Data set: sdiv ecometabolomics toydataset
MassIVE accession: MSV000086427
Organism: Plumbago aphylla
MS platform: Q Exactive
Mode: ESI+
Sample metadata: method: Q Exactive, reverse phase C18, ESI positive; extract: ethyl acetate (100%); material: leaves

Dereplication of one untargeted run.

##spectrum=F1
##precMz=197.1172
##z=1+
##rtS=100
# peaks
1) 59.0498  2
2) 61.0114  2
3) 67.0549  2
4) 72.9379  1
5) 79.0217  2
6) 79.0546  2 = C6H7+
7) 81.0707  3 = C6H9+
8) 90.9481  1
9) 91.0548  6 = C7H7+
10) 93.0704  14 = C7H9+
11) 95.0496  4 = C6H7O+
12) 95.0859  2 = C7H11+
13) 105.0703  11 = C8H9+ (C3H8O3 lost)
14) 107.0859  48 = C8H11+ (C3H6O3 lost)
15) 109.0651  3 = C7H9O+ (C4H8O2 lost)
16) 109.1016  4 = C8H13+ (C3H4O3 lost)
17) 119.0858  5 = C9H11+ (C2H6O3 lost)
18) 119.9251  1
19) 121.0650  4 = C8H9O+ (C3H8O2 lost)
20) 123.0438  2 = C7H7O2+ (C4H10O lost)
21) 123.1168  2 = C9H15+ (C2H2O3 lost)
22) 133.1013  48
23) 134.9563  9
24) 135.0805  1 = C9H11O+ (C2H6O2 lost)
25) 135.1169  53 = C10H15+ (CH2O3 lost)
26) 137.0599  2 = C8H9O2+ (C3H8O lost)
27) 137.0961  4 = C9H13O+ (C2H4O2 lost)
28) 150.9511  6
29) 151.1117  7 = C10H15O+ (CH2O2 lost)
30) 152.9673  4
31) 161.0961  31 = C11H13O+ (2 H2O lost)
32) 167.1067  2
33) 168.9612  1
34) 178.9460  2
35) 179.1066  100 = C11H15O2+ (H2O lost)
36) 197.1172  88 = C11H17O3+ precursor
END
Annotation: C11H16O3, seen as [M+H]+. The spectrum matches Loliolide, CC1(C)CC(O)CC2(C)OC(=O)C=C12 (MSI level 2). Class: Organoheterocyclic compounds > Benzofurans.

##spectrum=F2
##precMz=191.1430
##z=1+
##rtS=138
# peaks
1) 55.0551  1
2) 67.0551  14 = C5H7+
3) 69.0705  4 = C5H9+
4) 71.0500  46 = C4H7O+
5) 79.0549  5 = C6H7+
6) 81.0707  8 = C6H9+
7) 83.0497  3 = C5H7O+
8) 85.0654  15 = C5H9O+
9) 91.0548  10 = C7H7+
10) 93.0705  11 = C7H9+ (C6H10O lost)
11) 95.0496  8 = C6H7O+ (C7H12 lost)
12) 95.0862  8 = C7H11+ (C6H8O lost)
13) 97.0653  10 = C6H9O+ (C7H10 lost)
14) 105.0703  24 = C8H9+ (C5H10O lost)
15) 107.0859  56 = C8H11+ (C5H8O lost)
16) 109.0652  14 = C7H9O+ (C6H10 lost)
17) 109.1016  50 = C8H13+ (C5H6O lost)
18) 111.0807  3 = C7H11O+ (C6H8 lost)
19) 117.0702  3 = C9H9+ (C4H10O lost)
20) 119.0858  11 = C9H11+ (C4H8O lost)
21) 121.0650  6 = C8H9O+ (C5H10 lost)
22) 121.1014  62 = C9H13+ (C4H6O lost)
23) 123.0807  37 = C8H11O+ (C5H8 lost)
24) 129.0699  1
25) 131.0857  38 = C10H11+ (C3H8O lost)
26) 133.1013  37
27) 135.0806  25 = C9H11O+ (C4H8 lost)
28) 144.0939  1
29) 145.1012  11 = C11H13+ (C2H6O lost)
30) 147.1169  25 = C11H15+ (C2H4O lost)
31) 149.0961  7 = C10H13O+ (C3H6 lost)
32) 149.1325  14 = C11H17+ (C2H2O lost)
33) 158.1091  5
34) 163.1481  1
35) 173.1326  49 = C13H17+ (H2O lost)
36) 191.1431  100 = C13H19O+ precursor
END
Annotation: Composition C13H19O+; not identified further. Estimated probability 1.00.
Structure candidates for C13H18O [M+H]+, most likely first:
  4-(2,6,6-trimethylcyclohex-2-en-1-ylidene)but-3-en-2-one, CC(=O)C=C=C1C(C)=CCCC1(C)C: 0.25
  4-(6,6-dimethyl-2-bicyclo[3.1.1]hept-2-enyl)but-3-en-2-one, CC(=O)C=CC1=CCC2CC1C2(C)C: 0.07
  6,10-dimethylundeca-3,5,7,9-tetraen-2-one, CC(=O)C=CC=C(C)C=CC=C(C)C: 0.04
  CC(=O)C=CC1=C(C)CC2C1C2(C)C: 0.04
  none of these: 0.60

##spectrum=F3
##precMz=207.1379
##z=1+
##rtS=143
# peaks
1) 55.0551  2
2) 67.0552  2
3) 69.0342  6 = C4H5O+
4) 69.0706  2
5) 71.0500  25 = C4H7O+
6) 79.0550  8 = C6H7+
7) 81.0704  12 = C6H9+
8) 83.0497  4 = C5H7O+
9) 91.0548  3
10) 93.0705  5 = C7H9+
11) 95.0497  2
12) 95.0860  2
13) 97.0655  10 = C6H9O+
14) 99.0446  100 = C5H7O2+
15) 105.0703  8 = C8H9+
16) 107.0856  9 = C8H11+
17) 109.0651  10 = C7H9O+ (C6H10O lost)
18) 115.9644  7
19) 119.0858  12 = C9H11+ (C4H8O2 lost)
20) 121.1012  5 = C9H13+ (C4H6O2 lost)
21) 123.0806  2
22) 125.0598  9 = C7H9O2+ (C6H10 lost)
23) 131.0856  11 = C10H11+ (C3H8O2 lost)
24) 133.1013  4
25) 137.0959  5 = C9H13O+ (C4H6O lost)
26) 145.1011  2
27) 147.0798  5
28) 147.1170  15 = C11H15+ (C2H4O2 lost)
29) 149.0962  74 = C10H13O+ (C3H6O lost)
30) 151.0751  4 = C9H11O2+ (C4H8 lost)
31) 161.1326  2
32) 165.1274  2
33) 165.9587  2
34) 171.1163  5
35) 189.1275  12 = C13H17O+ (H2O lost)
36) 207.1382  19 = C13H19O2+ precursor
END
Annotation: Composition C13H19O2+; not identified further. Estimated probability 0.99.

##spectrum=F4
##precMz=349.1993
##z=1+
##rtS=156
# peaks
1) 67.0550  2
2) 79.0548  2
3) 81.0708  4 = C6H9+
4) 85.0659  2
5) 93.0704  3
6) 95.0498  3
7) 99.0448  2
8) 105.0704  3
9) 107.0855  2
10) 109.0654  3
11) 119.0854  3
12) 131.0859  3
13) 143.0858  2
14) 143.8939  2
15) 145.1010  3
16) 161.0962  2
17) 233.1154  8 = C12H18NaO3+
18) 249.1462  2
19) 261.1466  82 = C14H22NaO3+ (C4H8O2 lost)
20) 271.1675  4 = C16H24NaO2+ (C2H6O3 lost)
21) 275.1643  3
22) 289.0736  3
23) 289.1790  3 = C16H26NaO3+ (C2H4O2 lost)
24) 317.1708  15
25) 331.1885  16 = C18H28NaO4+ (H2O lost)
26) 347.3560  2
27) 349.1991  100 = C18H30NaO5+ precursor
END
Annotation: Likely formula C18H30O5 ([M+Na]+, ion C18H30NaO5+). Estimated probability 0.93.
Structure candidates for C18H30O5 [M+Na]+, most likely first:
  CCC=CC=CCCCC1(OC)CCC(C(C)C(=O)OC)OO1: 0.14
  none of these: 0.86

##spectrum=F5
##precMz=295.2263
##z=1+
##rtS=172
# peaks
1) 55.0187  12 = C3H3O+
2) 55.0551  22 = C4H7+
3) 67.0551  52 = C5H7+
4) 69.0707  24 = C5H9+
5) 71.0864  42 = C5H11+
6) 79.0548  24 = C6H7+
7) 81.0706  50 = C6H9+
8) 83.0863  31 = C6H11+
9) 91.0548  21 = C7H7+
10) 93.0704  42 = C7H9+
11) 95.0495  11 = C6H7O+
12) 95.0862  33 = C7H11+
13) 97.0654  11 = C6H9O+
14) 97.1017  29 = C7H13+
15) 99.0810  35 = C6H11O+
16) 105.0702  14 = C8H9+
17) 107.0859  31 = C8H11+
18) 109.1017  27 = C8H13+
19) 111.0807  18 = C7H11O+
20) 119.0857  21 = C9H11+
21) 121.1010  18 = C9H13+
22) 123.0808  11 = C8H11O+
23) 125.0964  24 = C8H13O+
24) 133.1012  20
25) 135.1167  18 = C10H15+
26) 147.1169  19 = C11H15+
27) 149.1326  13 = C11H17+
28) 151.1122  31 = C10H15O+
29) 161.1326  14 = C12H17+
30) 163.1116  15 = C11H15O+
31) 165.1275  22 = C11H17O+
32) 179.1433  15 = C12H19O+
33) 189.1124  14
34) 259.2056  16 = C18H27O+ (2 H2O lost)
35) 277.2160  100 = C18H29O2+ (H2O lost)
36) 295.2267  47 = C18H31O3+ precursor
END
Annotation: Composition C18H31O3+; not identified further. Class: Fatty Acyls. Estimated probability 1.00.

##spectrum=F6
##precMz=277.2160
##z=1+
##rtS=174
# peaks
1) 55.0551  18 = C4H7+
2) 67.0551  37 = C5H7+
3) 69.0707  20 = C5H9+
4) 71.0863  22 = C5H11+
5) 79.0549  33 = C6H7+
6) 80.0450  5
7) 81.0705  37 = C6H9+
8) 83.0862  12 = C6H11+
9) 90.0966  6
10) 91.0544  15 = C7H7+
11) 93.0706  45 = C7H9+
12) 95.0497  7 = C6H7O+
13) 95.0861  25 = C7H11+
14) 97.0656  5 = C6H9O+
15) 99.0809  21 = C6H11O+
16) 105.0703  21 = C8H9+
17) 107.0861  44 = C8H11+
18) 109.0655  7 = C7H9O+
19) 109.1017  19 = C8H13+
20) 111.0810  11 = C7H11O+
21) 119.0862  11 = C9H11+
22) 121.1018  26 = C9H13+
23) 123.0804  8 = C8H11O+
24) 125.0594  6 = C7H9O2+
25) 131.0854  10 = C10H11+
26) 133.1013  8
27) 135.1172  12 = C10H15+
28) 137.0960  6 = C9H13O+
29) 145.1022  8 = C11H13+
30) 147.1168  7 = C11H15+
31) 149.1326  6 = C11H17+
32) 151.1119  18 = C10H15O+
33) 159.1166  6 = C12H15+
34) 161.1325  5 = C12H17+
35) 259.2062  11 = C18H27O+ (H2O lost)
36) 277.2166  100 = C18H29O2+ precursor
END
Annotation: Composition C18H29O2+; not identified further. Estimated probability 1.00.

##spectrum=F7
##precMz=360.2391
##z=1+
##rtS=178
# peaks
1) 55.0553  31 = C4H7+
2) 67.0553  57 = C5H7+
3) 69.0709  26 = C5H9+
4) 71.0502  28 = C4H7O+
5) 79.0552  45 = C6H7+
6) 81.0709  51 = C6H9+
7) 83.0500  100 = C5H7O+
8) 85.0656  15 = C5H9O+
9) 91.0552  35 = C7H7+
10) 93.0708  65 = C7H9+
11) 95.0498  43 = C6H7O+
12) 95.0863  41 = C7H11+
13) 97.0655  21 = C6H9O+
14) 99.0451  31 = C5H7O2+
15) 105.0706  50 = C8H9+
16) 107.0861  51 = C8H11+
17) 109.0654  47 = C7H9O+
18) 109.1019  73 = C8H13+
19) 111.0811  17 = C7H11O+
20) 117.0705  8 = C9H9+
21) 119.0862  32 = C9H11+
22) 121.0653  9 = C8H9O+
23) 121.1019  22 = C9H13+
24) 123.0810  21 = C8H11O+
25) 125.0962  16 = C8H13O+
26) 131.0859  30 = C10H11+
27) 133.1015  57
28) 135.0812  19 = C9H11O+
29) 137.0963  17 = C9H13O+
30) 145.1016  23 = C11H13+
31) 147.1173  20 = C11H15+
32) 151.0756  8 = C9H11O2+
33) 153.0911  8 = C9H13O2+
34) 157.1014  17 = C12H13+
35) 159.1174  15 = C12H15+
36) 191.1431  16 = C13H19O+
END
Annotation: Composition C18H34NO6+; not identified further. Another ion of the same compound would help confirm this. Estimated probability 0.94.

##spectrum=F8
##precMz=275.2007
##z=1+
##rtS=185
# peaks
1) 55.0553  13 = C4H7+
2) 67.0551  13 = C5H7+
3) 69.0709  15 = C5H9+
4) 79.0548  10 = C6H7+
5) 81.0706  23 = C6H9+
6) 83.0864  12 = C6H11+
7) 91.0549  31 = C7H7+
8) 93.0705  19 = C7H9+
9) 95.0862  17 = C7H11+
10) 105.0704  55 = C8H9+
11) 107.0861  21 = C8H11+
12) 109.0652  9 = C7H9O+
13) 109.1017  12 = C8H13+
14) 117.0699  8 = C9H9+
15) 119.0859  47 = C9H11+
16) 121.1017  9 = C9H13+
17) 131.0858  15 = C10H11+
18) 133.1014  58
19) 135.0806  10 = C9H11O+
20) 137.0599  14 = C8H9O2+
21) 143.0854  4 = C11H11+
22) 145.1012  24 = C11H13+
23) 147.1169  32 = C11H15+
24) 149.0960  4 = C10H13O+
25) 157.1013  9 = C12H13+
26) 159.1169  16 = C12H15+
27) 161.1326  8 = C12H17+
28) 163.0753  8 = C10H11O2+
29) 171.1169  9 = C13H15+
30) 173.1326  8 = C13H17+
31) 183.1169  4
32) 199.1480  7 = C15H19+ (C3H8O2 lost)
33) 217.1586  7 = C15H21O+ (C3H6O lost)
34) 239.1803  4 = C18H23+ (2 H2O lost)
35) 257.1896  15 = C18H25O+ (H2O lost)
36) 275.2007  100 = C18H27O2+ precursor
END
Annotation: Composition C18H27O2+; not identified further. Class: Fatty Acyls. Estimated probability 1.00.

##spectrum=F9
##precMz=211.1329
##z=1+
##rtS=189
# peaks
1) 55.0551  29 = C4H7+
2) 67.0551  33 = C5H7+
3) 69.0342  5 = C4H5O+
4) 69.0707  6 = C5H9+
5) 71.0499  7 = C4H7O+
6) 79.0550  22 = C6H7+
7) 81.0342  100 = C5H5O+
8) 81.0707  42 = C6H9+
9) 83.0498  48 = C5H7O+
10) 83.0862  59 = C6H11+
11) 91.0547  25 = C7H7+
12) 93.0703  21 = C7H9+
13) 95.0497  42 = C6H7O+
14) 95.0861  18 = C7H11+
15) 97.0288  5 = C5H5O2+
16) 97.1019  7 = C7H13+
17) 99.0443  7 = C5H7O2+
18) 105.0702  25 = C8H9+
19) 107.0859  9 = C8H11+
20) 109.0652  8 = C7H9O+
21) 111.0807  8 = C7H11O+
22) 119.0857  23 = C9H11+ (C3H8O3 lost)
23) 121.1021  8 = C9H13+ (C3H6O3 lost)
24) 129.0697  15 = C10H9+ (C2H10O3 lost)
25) 131.0857  17 = C10H11+ (C2H8O3 lost)
26) 133.1014  24
27) 137.0957  6 = C9H13O+ (C3H6O2 lost)
28) 147.1168  19 = C11H15+ (CH2O2 + H2O lost)
29) 149.0967  8 = C10H13O+ (C2H6O2 lost)
30) 157.1011  23 = C12H13+ (3 H2O lost)
31) 169.1011  4
32) 175.1117  33 = C12H15O+ (2 H2O lost)
33) 183.1169  4
34) 187.9606  5
35) 193.1224  74 = C12H17O2+ (H2O lost)
36) 211.1329  31 = C12H19O3+ precursor
END
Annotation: Composition C12H19O3+; not identified further. Estimated probability 1.00.
Structure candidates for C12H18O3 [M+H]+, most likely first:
  2-furan-octanoic acid, O=C(O)CCCCCCCc1ccco1: 0.29
  none of these: 0.71

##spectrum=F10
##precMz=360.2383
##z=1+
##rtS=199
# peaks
1) 55.0188  5 = C3H3O+
2) 55.0551  22 = C4H7+
3) 67.0551  70 = C5H7+
4) 69.0343  15 = C4H5O+
5) 69.0708  18 = C5H9+
6) 71.0499  12 = C4H7O+
7) 79.0549  87 = C6H7+
8) 81.0342  8 = C5H5O+
9) 81.0706  52 = C6H9+
10) 82.0421  29
11) 83.0497  15 = C5H7O+
12) 83.0861  12 = C6H11+
13) 91.0549  100 = C7H7+
14) 92.0626  5
15) 93.0704  62 = C7H9+
16) 95.0496  25 = C6H7O+
17) 95.0862  34 = C7H11+
18) 105.0704  53 = C8H9+
19) 107.0858  41 = C8H11+
20) 109.0652  10 = C7H9O+
21) 109.1015  22 = C8H13+
22) 111.0806  4 = C7H11O+
23) 117.0701  19 = C9H9+
24) 119.0858  46 = C9H11+
25) 121.0653  8 = C8H9O+
26) 121.1014  10 = C9H13+
27) 125.0959  5 = C8H13O+
28) 129.0699  5 = C10H9+
29) 131.0857  26 = C10H11+
30) 133.1011  23
31) 135.0799  4 = C9H11O+
32) 137.0960  8 = C9H13O+
33) 145.1016  17 = C11H13+
34) 147.1168  10 = C11H15+
35) 159.1167  4 = C12H15+
36) 275.2007  5
END
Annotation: Likely formula C18H30O6 ([M+NH4]+, ion C18H34NO6+). Estimated probability 0.97.

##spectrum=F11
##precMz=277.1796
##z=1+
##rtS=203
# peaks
1) 55.0186  2
2) 55.0550  2
3) 67.0551  3
4) 69.0706  3
5) 79.0548  3
6) 81.0705  19 = C6H9+
7) 83.0497  2
8) 83.0860  2
9) 93.0702  4 = C7H9+
10) 95.0860  4 = C7H11+
11) 105.0699  2
12) 107.0857  4 = C8H11+
13) 109.0651  8 = C7H9O+
14) 109.1020  2
15) 111.0443  11 = C6H7O2+
16) 119.0856  2
17) 121.1013  4
18) 125.0599  4
19) 131.0853  2
20) 133.1011  4
21) 135.0804  2
22) 135.1167  3
23) 137.0596  100 = C8H9O2+
24) 147.1169  5 = C11H15+
25) 149.0962  3
26) 151.0751  2
27) 157.1011  2
28) 161.0958  4 = C11H13O+
29) 161.1323  2
30) 163.1111  2
31) 175.1116  3
32) 203.1792  5 = C15H23+ (C2H2O3 lost)
33) 213.1635  2
34) 231.1743  7 = C16H23O+ (CH2O2 lost)
35) 249.1844  5 = C16H25O2+ (CO lost)
36) 277.1798  9 = C17H25O3+ precursor
END
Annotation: Composition C17H25O3+; not identified further. Estimated probability 1.00.

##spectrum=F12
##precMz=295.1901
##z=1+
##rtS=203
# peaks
1) 67.0550  7 = C5H7+
2) 69.0706  4
3) 79.0550  3
4) 81.0705  15 = C6H9+
5) 83.0860  3
6) 93.0703  3
7) 95.0860  5 = C7H11+
8) 105.0701  2
9) 107.0859  3
10) 109.0650  6 = C7H9O+
11) 109.1013  3
12) 111.0443  13 = C6H7O2+
13) 119.0857  3
14) 121.1010  4
15) 123.1170  2
16) 125.0597  4
17) 133.1011  4
18) 135.0805  2
19) 135.1168  4 = C10H15+
20) 137.0596  100 = C8H9O2+
21) 147.1168  4 = C11H15+
22) 149.0965  3
23) 151.0751  2
24) 161.0963  5 = C11H13O+
25) 161.1322  2
26) 163.1115  3
27) 165.0903  2
28) 175.1113  4 = C12H15O+
29) 203.1794  4 = C15H23+ (C2H4O4 lost)
30) 213.1632  2
31) 221.1902  2
32) 231.1739  8 = C16H23O+ (CH2O2 + H2O lost)
33) 249.1844  7 = C16H25O2+ (CH2O2 lost)
34) 277.1796  42 = C17H25O3+ (H2O lost)
35) 277.2144  4
36) 295.1889  4 = C17H27O4+ precursor
END
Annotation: Composition C17H27O4+; not identified further. Estimated probability 0.99.

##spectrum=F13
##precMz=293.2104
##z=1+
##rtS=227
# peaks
1) 55.0552  27 = C4H7+
2) 67.0551  56 = C5H7+
3) 69.0707  19 = C5H9+
4) 71.0863  18 = C5H11+
5) 79.0548  28 = C6H7+
6) 81.0705  58 = C6H9+
7) 83.0497  18 = C5H7O+
8) 83.0860  14 = C6H11+
9) 85.0653  14 = C5H9O+
10) 91.0548  32 = C7H7+
11) 93.0704  39 = C7H9+
12) 95.0496  38 = C6H7O+
13) 95.0861  56 = C7H11+
14) 97.0652  16 = C6H9O+
15) 105.0702  32 = C8H9+
16) 107.0493  17 = C7H7O+
17) 107.0858  42 = C8H11+
18) 109.0650  17 = C7H9O+
19) 109.1015  25 = C8H13+
20) 111.0808  19 = C7H11O+
21) 119.0858  37 = C9H11+
22) 121.1014  15 = C9H13+
23) 123.0805  15 = C8H11O+
24) 131.0854  19 = C10H11+
25) 133.1013  29
26) 137.0959  19 = C9H13O+
27) 145.1008  18 = C11H13+
28) 147.1168  24 = C11H15+
29) 149.0963  25 = C10H13O+
30) 151.1115  33 = C10H15O+
31) 159.1171  20 = C12H15+
32) 163.1113  23 = C11H15O+
33) 177.1275  21 = C12H17O+
34) 257.1895  23 = C18H25O+ (2 H2O lost)
35) 275.2003  100 = C18H27O2+ (H2O lost)
36) 293.2108  74 = C18H29O3+ precursor
END
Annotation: Composition C18H29O3+; not identified further. Class: Fatty Acyls. Estimated probability 1.00.

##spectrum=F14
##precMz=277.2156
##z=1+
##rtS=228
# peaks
1) 55.0552  14 = C4H7+
2) 67.0552  28 = C5H7+
3) 69.0707  23 = C5H9+
4) 71.0862  8 = C5H11+
5) 79.0549  48 = C6H7+
6) 81.0705  38 = C6H9+
7) 83.0862  15 = C6H11+
8) 91.0547  28 = C7H7+
9) 93.0704  98 = C7H9+
10) 95.0860  31 = C7H11+
11) 105.0703  31 = C8H9+
12) 107.0859  50 = C8H11+
13) 109.0651  5 = C7H9O+
14) 109.1014  9 = C8H13+
15) 117.0703  8 = C9H9+
16) 119.0857  24 = C9H11+
17) 121.1012  36 = C9H13+
18) 131.0855  14 = C10H11+
19) 133.1010  33
20) 135.1167  29 = C10H15+
21) 145.1010  13 = C11H13+
22) 147.1169  28 = C11H15+
23) 149.1325  20 = C11H17+
24) 157.1010  9
25) 161.0959  8 = C11H13O+
26) 161.1326  20 = C12H17+
27) 163.1479  15 = C12H19+
28) 171.1167  11
29) 175.1114  10 = C12H15O+
30) 175.1484  14 = C13H19+
31) 189.1271  7 = C13H17O+ (C5H12O lost)
32) 207.1377  16 = C13H19O2+ (C5H10 lost)
33) 217.1953  7 = C16H25+ (C2H4O2 lost)
34) 221.1536  7 = C14H21O2+ (C4H8 lost)
35) 259.2057  11 = C18H27O+ (H2O lost)
36) 277.2159  100 = C18H29O2+ precursor
END
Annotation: Composition C18H29O2+; not identified further. Estimated probability 1.00.

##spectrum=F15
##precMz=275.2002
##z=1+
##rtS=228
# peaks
1) 55.0550  8 = C4H7+
2) 67.0551  15 = C5H7+
3) 69.0707  12 = C5H9+
4) 79.0548  14 = C6H7+
5) 81.0705  21 = C6H9+
6) 83.0860  6 = C6H11+
7) 85.0652  3 = C5H9O+
8) 91.0547  27 = C7H7+
9) 93.0704  20 = C7H9+
10) 95.0859  18 = C7H11+
11) 105.0702  42 = C8H9+
12) 107.0494  5 = C7H7O+
13) 107.0856  16 = C8H11+
14) 109.0650  7 = C7H9O+
15) 109.1011  7 = C8H13+
16) 117.0699  8 = C9H9+
17) 119.0857  37 = C9H11+
18) 121.1014  10 = C9H13+
19) 123.0805  6 = C8H11O+
20) 131.0854  17 = C10H11+
21) 133.1012  36
22) 135.0800  8 = C9H11O+
23) 135.1164  6 = C10H15+
24) 137.0959  6 = C9H13O+
25) 145.1011  13 = C11H13+
26) 147.1167  28 = C11H15+
27) 149.0956  6 = C10H13O+
28) 159.1167  18 = C12H15+
29) 161.0961  3 = C11H13O+
30) 161.1319  3
31) 163.1111  6
32) 171.1168  5 = C13H15+
33) 173.1324  6 = C13H17+
34) 187.1112  3 = C13H15O+ (C5H12O lost)
35) 257.1894  14 = C18H25O+ (H2O lost)
36) 275.2003  100 = C18H27O2+ precursor
END
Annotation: Composition C18H27O2+; not identified further. Class: Fatty Acyls. Estimated probability 1.00.

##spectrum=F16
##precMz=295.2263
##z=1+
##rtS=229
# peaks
1) 55.0550  27 = C4H7+
2) 57.0342  13 = C3H5O+
3) 67.0550  100 = C5H7+
4) 69.0706  38 = C5H9+
5) 71.0862  14 = C5H11+
6) 79.0549  45 = C6H7+
7) 81.0705  86 = C6H9+
8) 83.0497  14 = C5H7O+
9) 83.0861  28 = C6H11+
10) 85.0655  11 = C5H9O+
11) 91.0548  23 = C7H7+
12) 93.0703  55 = C7H9+
13) 95.0496  12 = C6H7O+
14) 95.0859  65 = C7H11+
15) 97.0652  11 = C6H9O+
16) 97.1015  28 = C7H13+
17) 99.0807  16 = C6H11O+
18) 105.0700  20 = C8H9+
19) 107.0858  40 = C8H11+
20) 109.1015  47 = C8H13+
21) 111.0807  16 = C7H11O+
22) 119.0854  26 = C9H11+
23) 121.1016  36 = C9H13+
24) 123.1168  18 = C9H15+
25) 125.0961  23 = C8H13O+
26) 133.1010  23
27) 135.1162  32 = C10H15+
28) 139.1117  9 = C9H15O+
29) 147.1169  21 = C11H15+
30) 151.1115  19 = C10H15O+
31) 161.1324  12 = C12H17+
32) 217.1952  12 = C16H25+ (C2H6O3 lost)
33) 235.2052  10 = C16H27O+ (C2H4O2 lost)
34) 259.2053  11 = C18H27O+ (2 H2O lost)
35) 277.2156  63 = C18H29O2+ (H2O lost)
36) 295.2261  51 = C18H31O3+ precursor
END
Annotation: Composition C18H31O3+; not identified further. Estimated probability 1.00.

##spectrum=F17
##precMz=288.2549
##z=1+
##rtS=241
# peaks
1) 57.0712  6 = C4H9+
2) 67.0554  1 = C5H7+
3) 70.0664  13 = C4H8N+
4) 71.0867  3 = C5H11+
5) 81.0710  1 = C6H9+
6) 85.1024  2 = C6H13+
7) 88.0769  59 = C4H10NO+
8) 95.0866  2 = C7H11+
9) 106.0873  100 = C4H12NO2+
10) 109.1020  1 = C8H13+
11) 227.2018  21 = C14H27O2+ (C2H7NO lost)
12) 270.2443  4 = C16H32NO2+ (H2O lost)
13) 288.2549  19 = C16H34NO3+ precursor
END
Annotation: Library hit: Lauryl diethanolamide; C16H33NO3; [M+H]+; CCCCCCCCCCCC(=O)N(CCO)CCO. Chain, branch and double-bond positions are not determined. Compound class: Fatty Acyls.

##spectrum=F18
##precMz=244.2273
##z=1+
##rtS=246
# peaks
1) 57.0709  14 = C4H9+
2) 62.0610  100 = C2H8NO+
3) 67.0554  1 = C5H7+
4) 71.0865  8 = C5H11+
5) 81.0708  1 = C6H9+
6) 83.0862  1
7) 85.1018  5
8) 95.0865  6 = C7H11+
9) 109.1016  1 = C8H13+
10) 183.1745  1 = C12H23O+ (C2H7NO lost)
11) 226.2168  3 = C14H28NO+ (H2O lost)
12) 227.2011  11 = C14H27O2+ (NH3 lost)
13) 244.2278  11 = C14H30NO2+ precursor
END
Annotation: [M+H]+ of N-lauroylethanolamine (C14H29NO2); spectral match. CCCCCCCCCCCC(=O)NCCO In shorthand, NAE 12:0. Chain isomers are possible. Belongs to Organonitrogen compounds.
